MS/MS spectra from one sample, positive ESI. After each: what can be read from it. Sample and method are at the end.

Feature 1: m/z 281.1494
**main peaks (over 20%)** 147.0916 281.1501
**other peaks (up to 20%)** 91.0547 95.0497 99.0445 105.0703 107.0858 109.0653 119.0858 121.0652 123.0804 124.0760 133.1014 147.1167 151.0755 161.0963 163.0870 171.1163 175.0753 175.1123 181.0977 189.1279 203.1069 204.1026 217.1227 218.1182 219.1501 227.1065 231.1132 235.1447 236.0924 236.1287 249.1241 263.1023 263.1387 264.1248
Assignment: Composition C14H21N2O4+; not identified further. (p = 0.93). Retention 3.2 min.
Assigned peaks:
  91.0547 = C7H7+
  95.0497 = C6H7O+
  99.0445 = C5H7O2+
  105.0703 = C8H9+
  107.0858 = C8H11+
  109.0653 = C7H9O+
  119.0858 = C9H11+
  121.0652 = C8H9O+
  147.0916 = C9H11N2+
  151.0755 = C9H11O2+
  163.0870 = C9H11N2O+
  171.1163 = C13H15+
  175.0753 = C11H11O2+
  175.1123 = C12H15O+
  181.0977 = C9H13N2O2+
  189.1279 = C13H17O+ (CH4N2O3 lost)
  203.1069 = C13H15O2+ (CH6N2O2 lost)
  218.1182 = C13H16NO2+ (CH5NO2 lost)
  231.1132 = C13H15N2O2+ (CH6O2 lost)
  235.1447 = C13H19N2O2+ (CH2O2 lost)
  236.0924 = C12H14NO4+ (C2H7N lost)
  236.1287 = C13H18NO3+ (CH3NO lost)
  249.1241 = C13H17N2O3+ (CH4O lost)
  263.1387 = C14H19N2O3+ (H2O lost)
  281.1501 = C14H21N2O4+ (precursor)

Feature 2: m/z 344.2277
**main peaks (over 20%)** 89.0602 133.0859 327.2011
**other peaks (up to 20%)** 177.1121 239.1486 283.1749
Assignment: Best structure, with high confidence: heptaethylene glycol, OCCOCCOCCOCCOCCOCCOCCO (C14H30O8, [M+NH4]+). (p = 0.96). Retention 3.5 min.
Assigned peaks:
  89.0602 = C4H9O2+
  177.1121 = C8H17O4+
  327.2011 = C14H31O8+ (NH3 lost)
Ranked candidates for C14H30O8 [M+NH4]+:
  0.96 heptaethylene glycol, OCCOCCOCCOCCOCCOCCOCCO
  0.04 other

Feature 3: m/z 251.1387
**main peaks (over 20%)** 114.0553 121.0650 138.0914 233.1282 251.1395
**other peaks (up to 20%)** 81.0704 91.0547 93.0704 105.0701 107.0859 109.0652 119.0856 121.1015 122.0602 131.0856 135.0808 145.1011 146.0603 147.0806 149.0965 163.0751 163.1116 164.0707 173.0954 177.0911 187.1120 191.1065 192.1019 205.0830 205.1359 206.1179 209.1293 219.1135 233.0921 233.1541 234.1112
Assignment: Composition C13H19N2O3+; not identified further. (p = 0.99). Retention 3.5 min.
Assigned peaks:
  81.0704 = C6H9+
  91.0547 = C7H7+
  93.0704 = C7H9+
  105.0701 = C8H9+
  107.0859 = C8H11+
  109.0652 = C7H9O+
  114.0553 = C5H8NO2+
  119.0856 = C9H11+
  121.0650 = C8H9O+
  122.0602 = C7H8NO+
  131.0856 = C10H11+
  138.0914 = C8H12NO+
  146.0603 = C9H8NO+
  147.0806 = C10H11O+
  163.0751 = C10H11O2+ (C3H8N2O lost)
  163.1116 = C11H15O+ (C2H4N2O2 lost)
  164.0707 = C9H10NO2+ (C4H9NO lost)
  177.0911 = C11H13O2+ (C2H6N2O lost)
  191.1065 = C12H15O2+ (CH4N2O lost)
  192.1019 = C11H14NO2+ (C2H5NO lost)
  206.1179 = C12H16NO2+ (CH3NO lost)
  209.1293 = C11H17N2O2+ (C2H2O lost)
  219.1135 = C12H15N2O2+ (CH4O lost)
  233.1282 = C13H17N2O2+ (H2O lost)
  251.1395 = C13H19N2O3+ (precursor)

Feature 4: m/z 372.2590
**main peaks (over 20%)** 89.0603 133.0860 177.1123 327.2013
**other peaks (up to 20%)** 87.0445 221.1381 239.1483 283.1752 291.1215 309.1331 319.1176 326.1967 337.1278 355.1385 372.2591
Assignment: Ion C16H38NO8+, likely [M+NH4]+ of C16H34O8; structure open. Class: Organooxygen compounds. (p = 0.95). Retention 3.5 min.
Assigned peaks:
  87.0445 = C4H7O2+
  89.0603 = C4H9O2+
  177.1123 = C8H17O4+
  239.1483 = C10H23O6+
  283.1752 = C12H27O7+ (C4H11NO lost)
  327.2013 = C14H31O8+ (C2H7N lost)
  372.2591 = C16H38NO8+ (precursor)
Ranked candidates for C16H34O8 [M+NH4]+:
  0.20 CCOCCOCCOCCOCCOCCOCCOCCO
  0.80 other

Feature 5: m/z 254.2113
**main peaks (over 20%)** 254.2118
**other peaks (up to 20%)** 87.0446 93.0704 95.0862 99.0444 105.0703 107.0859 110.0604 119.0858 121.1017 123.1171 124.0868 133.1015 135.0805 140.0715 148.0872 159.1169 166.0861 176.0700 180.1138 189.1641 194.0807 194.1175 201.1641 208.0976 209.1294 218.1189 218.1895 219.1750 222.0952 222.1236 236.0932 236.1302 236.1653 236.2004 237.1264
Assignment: Composition C15H28NO2+; not identified further. (p = 0.96). Retention 3.2 min.
Assigned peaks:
  87.0446 = C4H7O2+
  93.0704 = C7H9+
  95.0862 = C7H11+
  99.0444 = C5H7O2+
  105.0703 = C8H9+
  107.0859 = C8H11+
  119.0858 = C9H11+
  123.1171 = C9H15+
  180.1138 = C11H16O2+•
  189.1641 = C14H21+ (CH7NO2 lost)
  201.1641 = C15H21+ (2 H2O + NH3 lost)
  218.1895 = C15H24N+ (2 H2O lost)
  219.1750 = C15H23O+ (H2O + NH3 lost)
  236.2004 = C15H26NO+ (H2O lost)
  254.2118 = C15H28NO2+ (precursor)

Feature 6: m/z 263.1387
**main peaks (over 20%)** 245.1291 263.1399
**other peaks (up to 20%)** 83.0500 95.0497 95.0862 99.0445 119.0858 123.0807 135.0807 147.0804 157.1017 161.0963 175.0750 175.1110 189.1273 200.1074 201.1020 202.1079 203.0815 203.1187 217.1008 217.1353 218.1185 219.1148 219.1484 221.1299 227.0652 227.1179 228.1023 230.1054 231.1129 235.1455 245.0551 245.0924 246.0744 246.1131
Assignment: Composition C14H19N2O3+; not identified further. (p = 0.99). Retention 3.0 min.
Assigned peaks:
  83.0500 = C5H7O+
  95.0497 = C6H7O+
  99.0445 = C5H7O2+
  147.0804 = C10H11O+
  189.1273 = C13H17O+ (CH2N2O2 lost)
  200.1074 = C13H14NO+ (CH5NO2 lost)
  201.1020 = C12H13N2O+ (C2H6O2 lost)
  203.0815 = C11H11N2O2+ (C3H8O lost)
  203.1187 = C12H15N2O+ (C2H4O2 lost)
  218.1185 = C13H16NO2+ (CH3NO lost)
  219.1484 = C13H19N2O+ (CO2 lost)
  227.1179 = C14H15N2O+ (2 H2O lost)
  228.1023 = C14H14NO2+ (H2O + NH3 lost)
  231.1129 = C13H15N2O2+ (CH4O lost)
  245.1291 = C14H17N2O2+ (H2O lost)
  246.1131 = C14H16NO3+ (NH3 lost)
  263.1399 = C14H19N2O3+ (precursor)

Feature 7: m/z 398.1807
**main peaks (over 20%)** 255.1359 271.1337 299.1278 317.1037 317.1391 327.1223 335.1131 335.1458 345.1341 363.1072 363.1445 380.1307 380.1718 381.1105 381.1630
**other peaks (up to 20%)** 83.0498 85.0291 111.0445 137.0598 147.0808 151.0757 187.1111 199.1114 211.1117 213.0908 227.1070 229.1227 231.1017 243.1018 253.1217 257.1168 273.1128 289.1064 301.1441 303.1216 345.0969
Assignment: Composition C19H28NO8+; not identified further. (p = 1.00). Retention 3.5 min.
Assigned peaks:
  83.0498 = C5H7O+
  85.0291 = C4H5O2+
  111.0445 = C6H7O2+
  137.0598 = C8H9O2+
  147.0808 = C10H11O+
  151.0757 = C9H11O2+
  187.1111 = C13H15O+
  199.1114 = C14H15O+
  211.1117 = C15H15O+
  213.0908 = C14H13O2+
  229.1227 = C15H17O2+
  231.1017 = C14H15O3+
  253.1217 = C17H17O2+
  257.1168 = C16H17O3+
  271.1337 = C17H19O3+
  273.1128 = C16H17O4+
  289.1064 = C16H17O5+
  299.1278 = C18H19O4+ (CH9NO4 lost)
  301.1441 = C18H21O4+ (CH7NO4 lost)
  317.1391 = C18H21O5+ (CH7NO3 lost)
  327.1223 = C19H19O5+ (H9NO3 lost)
  335.1131 = C17H19O7+ (C2H9NO lost)
  345.1341 = C19H21O6+ (2 H2O + NH3 lost)
  363.1445 = C19H23O7+ (H2O + NH3 lost)
  380.1718 = C19H26NO7+ (H2O lost)

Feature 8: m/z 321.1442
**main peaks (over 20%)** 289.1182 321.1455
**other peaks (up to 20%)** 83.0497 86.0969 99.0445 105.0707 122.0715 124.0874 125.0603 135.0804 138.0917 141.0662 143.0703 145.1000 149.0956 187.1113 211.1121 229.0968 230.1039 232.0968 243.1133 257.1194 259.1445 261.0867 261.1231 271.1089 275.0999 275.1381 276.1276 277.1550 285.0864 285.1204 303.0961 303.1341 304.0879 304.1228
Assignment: Composition C16H21N2O5+; not identified further. (p = 1.00). Retention 3.3 min.
Assigned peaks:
  83.0497 = C5H7O+
  86.0969 = C5H12N+
  99.0445 = C5H7O2+
  105.0707 = C8H9+
  125.0603 = C7H9O2+
  138.0917 = C8H12NO+
  141.0662 = C6H9N2O2+
  229.0968 = C13H13N2O2+ (C3H8O3 lost)
  232.0968 = C13H14NO3+ (C3H7NO2 lost)
  243.1133 = C14H15N2O2+ (C2H6O3 lost)
  259.1445 = C15H19N2O2+ (CH2O3 lost)
  261.1231 = C14H17N2O3+ (C2H4O2 lost)
  277.1550 = C15H21N2O3+ (CO2 lost)
  289.1182 = C15H17N2O4+ (CH4O lost)
  303.1341 = C16H19N2O4+ (H2O lost)
  321.1455 = C16H21N2O5+ (precursor)

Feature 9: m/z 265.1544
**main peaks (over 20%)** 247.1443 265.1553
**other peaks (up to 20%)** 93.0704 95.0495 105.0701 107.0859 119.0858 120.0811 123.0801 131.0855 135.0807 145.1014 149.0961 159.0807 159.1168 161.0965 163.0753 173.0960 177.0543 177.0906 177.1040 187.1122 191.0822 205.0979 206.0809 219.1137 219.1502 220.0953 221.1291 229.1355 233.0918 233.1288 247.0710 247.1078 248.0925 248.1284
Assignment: Composition C14H21N2O3+; not identified further. (p = 0.99). Retention 3.4 min.
Assigned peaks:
  93.0704 = C7H9+
  120.0811 = C8H10N+
  131.0855 = C10H11+
  177.0543 = C10H9O3+ (C4H12N2 lost)
  187.1122 = C13H15O+ (CH6N2O2 lost)
  191.0822 = C10H11N2O2+ (C4H10O lost)
  205.0979 = C11H13N2O2+ (C3H8O lost)
  219.1137 = C12H15N2O2+ (C2H6O lost)
  219.1502 = C13H19N2O+ (CH2O2 lost)
  221.1291 = C12H17N2O2+ (C2H4O lost)
  233.1288 = C13H17N2O2+ (CH4O lost)
  247.1443 = C14H19N2O2+ (H2O lost)
  265.1553 = C14H21N2O3+ (precursor)

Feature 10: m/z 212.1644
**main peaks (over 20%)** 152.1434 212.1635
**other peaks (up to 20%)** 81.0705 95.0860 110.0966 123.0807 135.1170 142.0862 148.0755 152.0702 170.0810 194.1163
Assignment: Composition C12H22NO2+; not identified further. (p = 1.00). Retention 3.7 min.
Assigned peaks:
  81.0705 = C6H9+
  95.0860 = C7H11+
  142.0862 = C7H12NO2+ (C5H10 lost)
  152.1434 = C10H18N+ (C2H4O2 lost)
  212.1635 = C12H22NO2+ (precursor)

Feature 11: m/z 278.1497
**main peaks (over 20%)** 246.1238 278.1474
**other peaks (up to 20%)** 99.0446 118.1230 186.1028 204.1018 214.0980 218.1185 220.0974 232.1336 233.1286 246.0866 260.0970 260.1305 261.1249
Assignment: Unknown. Retention 3.1 min.

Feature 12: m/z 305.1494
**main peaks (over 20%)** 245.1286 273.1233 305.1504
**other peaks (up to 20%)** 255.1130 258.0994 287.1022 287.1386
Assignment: Composition C16H21N2O4+; not identified further. (p = 1.00). Retention 3.6 min.
Assigned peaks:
  245.1286 = C14H17N2O2+ (C2H4O2 lost)
  255.1130 = C15H15N2O2+ (CH6O2 lost)
  273.1233 = C15H17N2O3+ (CH4O lost)
  287.1386 = C16H19N2O3+ (H2O lost)
  305.1504 = C16H21N2O4+ (precursor)

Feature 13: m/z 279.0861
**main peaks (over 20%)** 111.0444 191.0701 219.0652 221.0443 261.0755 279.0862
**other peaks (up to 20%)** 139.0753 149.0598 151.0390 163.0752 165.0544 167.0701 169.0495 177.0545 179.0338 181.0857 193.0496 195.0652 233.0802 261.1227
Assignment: Composition C14H15O6+; not identified further. (p = 1.00). Retention 3.4 min.
Assigned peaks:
  111.0444 = C6H7O2+
  139.0753 = C8H11O2+
  149.0598 = C9H9O2+
  151.0390 = C8H7O3+
  163.0752 = C10H11O2+
  169.0495 = C8H9O4+
  177.0545 = C10H9O3+
  179.0338 = C9H7O4+
  191.0701 = C11H11O3+ (C3H4O3 lost)
  193.0496 = C10H9O4+ (C4H6O2 lost)
  195.0652 = C10H11O4+ (C4H4O2 lost)
  219.0652 = C12H11O4+ (C2H4O2 lost)
  221.0443 = C11H9O5+ (C3H6O lost)
  233.0802 = C13H13O4+ (CH2O2 lost)
  261.0755 = C14H13O5+ (H2O lost)
  279.0862 = C14H15O6+ (precursor)

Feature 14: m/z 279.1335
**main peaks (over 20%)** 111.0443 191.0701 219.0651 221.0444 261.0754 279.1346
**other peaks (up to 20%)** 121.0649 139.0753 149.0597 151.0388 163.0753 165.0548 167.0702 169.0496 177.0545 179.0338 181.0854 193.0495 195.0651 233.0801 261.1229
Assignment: Composition C14H19N2O4+; not identified further. (p = 0.97). Retention 3.4 min.
Assigned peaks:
  111.0443 = C6H7O2+
  139.0753 = C8H11O2+
  149.0597 = C9H9O2+
  151.0388 = C8H7O3+
  163.0753 = C10H11O2+
  169.0496 = C8H9O4+
  177.0545 = C10H9O3+
  179.0338 = C9H7O4+
  191.0701 = C11H11O3+ (C3H8N2O lost)
  193.0495 = C10H9O4+ (C4H10N2 lost)
  195.0651 = C10H11O4+ (C4H8N2 lost)
  219.0651 = C12H11O4+ (C2H8N2 lost)
  233.0801 = C13H13O4+ (CH6N2 lost)
  261.1229 = C14H17N2O3+ (H2O lost)
  279.1346 = C14H19N2O4+ (precursor)

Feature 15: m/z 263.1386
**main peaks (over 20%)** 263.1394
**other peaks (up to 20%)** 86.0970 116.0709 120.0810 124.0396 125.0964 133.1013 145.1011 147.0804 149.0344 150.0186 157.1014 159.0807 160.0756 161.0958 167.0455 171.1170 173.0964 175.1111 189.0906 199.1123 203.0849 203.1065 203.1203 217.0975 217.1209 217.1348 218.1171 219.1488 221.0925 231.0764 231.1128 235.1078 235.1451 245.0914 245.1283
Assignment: Composition C14H19N2O3+; not identified further. (p = 0.99). Retention 3.7 min.
Assigned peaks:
  86.0970 = C5H12N+
  116.0709 = C5H10NO2+
  120.0810 = C8H10N+
  124.0396 = C6H6NO2+
  125.0964 = C8H13O+
  147.0804 = C10H11O+
  149.0344 = C7H5N2O2+
  150.0186 = C7H4NO3+
  157.1014 = C12H13+
  159.0807 = C11H11O+
  160.0756 = C10H10NO+
  167.0455 = C7H7N2O3+ (C7H12 lost)
  171.1170 = C13H15+ (CH4N2O3 lost)
  175.1111 = C12H15O+ (C2H4N2O2 lost)
  189.0906 = C12H13O2+ (C2H6N2O lost)
  203.1065 = C13H15O2+ (CH4N2O lost)
  217.0975 = C12H13N2O2+ (C2H6O lost)
  218.1171 = C13H16NO2+ (CH3NO lost)
  219.1488 = C13H19N2O+ (CO2 lost)
  221.0925 = C11H13N2O3+ (C3H6 lost)
  231.1128 = C13H15N2O2+ (CH4O lost)
  235.1078 = C12H15N2O3+ (C2H4 lost)
  235.1451 = C13H19N2O2+ (CO lost)
  245.1283 = C14H17N2O2+ (H2O lost)
  263.1394 = C14H19N2O3+ (precursor)

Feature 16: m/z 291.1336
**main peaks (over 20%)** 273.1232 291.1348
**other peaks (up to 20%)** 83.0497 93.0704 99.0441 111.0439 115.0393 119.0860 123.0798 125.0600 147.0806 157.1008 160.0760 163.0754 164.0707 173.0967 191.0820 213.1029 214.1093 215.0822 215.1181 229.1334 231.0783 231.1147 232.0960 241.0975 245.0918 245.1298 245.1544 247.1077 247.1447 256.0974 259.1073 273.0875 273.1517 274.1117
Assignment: Composition C15H19N2O4+; not identified further. (p = 0.99). Retention 3.2 min.
Assigned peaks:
  83.0497 = C5H7O+
  93.0704 = C7H9+
  99.0441 = C5H7O2+
  111.0439 = C6H7O2+
  115.0393 = C5H7O3+
  119.0860 = C9H11+
  125.0600 = C7H9O2+
  147.0806 = C10H11O+
  157.1008 = C12H13+
  160.0760 = C10H10NO+
  163.0754 = C10H11O2+
  164.0707 = C9H10NO2+
  191.0820 = C10H11N2O2+
  213.1029 = C13H13N2O+ (C2H6O3 lost)
  215.0822 = C12H11N2O2+ (C3H8O2 lost)
  215.1181 = C13H15N2O+ (C2H4O3 lost)
  229.1334 = C14H17N2O+ (CH2O3 lost)
  241.0975 = C14H13N2O2+ (CH6O2 lost)
  245.0918 = C13H13N2O3+ (C2H6O lost)
  247.1077 = C13H15N2O3+ (C2H4O lost)
  247.1447 = C14H19N2O2+ (CO2 lost)
  256.0974 = C15H14NO3+ (H2O + NH3 lost)
  259.1073 = C14H15N2O3+ (CH4O lost)
  273.1232 = C15H17N2O3+ (H2O lost)
  291.1348 = C15H19N2O4+ (precursor)

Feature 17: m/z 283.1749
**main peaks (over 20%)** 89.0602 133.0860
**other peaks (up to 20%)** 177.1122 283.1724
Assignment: Hexaethylene glycol, C12H26O7, [M+H]+, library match (level 2). SMILES C(COCCOCCOCCOCCO)OCCO Regioisomers cannot be ruled out by MS2. Retention 3.2 min.
Assigned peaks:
  89.0602 = C4H9O2+
  177.1122 = C8H17O4+
  283.1724 = C12H27O7+ (precursor)

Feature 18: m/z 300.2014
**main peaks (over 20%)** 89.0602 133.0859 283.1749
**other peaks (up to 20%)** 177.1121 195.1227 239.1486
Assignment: Best structure, with high confidence: Hexaethylene glycol, OCCOCCOCCOCCOCCOCCO (C12H26O7, [M+NH4]+). (p = 0.95). Retention 3.1 min.
Assigned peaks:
  89.0602 = C4H9O2+
  195.1227 = C8H19O5+
  283.1749 = C12H27O7+ (NH3 lost)
Ranked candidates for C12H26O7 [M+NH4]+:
  0.95 Hexaethylene glycol, OCCOCCOCCOCCOCCOCCO
  0.05 other

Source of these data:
Source given for the study: environmental samples
Instrument: Q Exactive
Preparation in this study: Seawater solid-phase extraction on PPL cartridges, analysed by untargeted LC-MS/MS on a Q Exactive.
Material: coastal sea water DOM
Extract: PPL solid-phase extraction
Data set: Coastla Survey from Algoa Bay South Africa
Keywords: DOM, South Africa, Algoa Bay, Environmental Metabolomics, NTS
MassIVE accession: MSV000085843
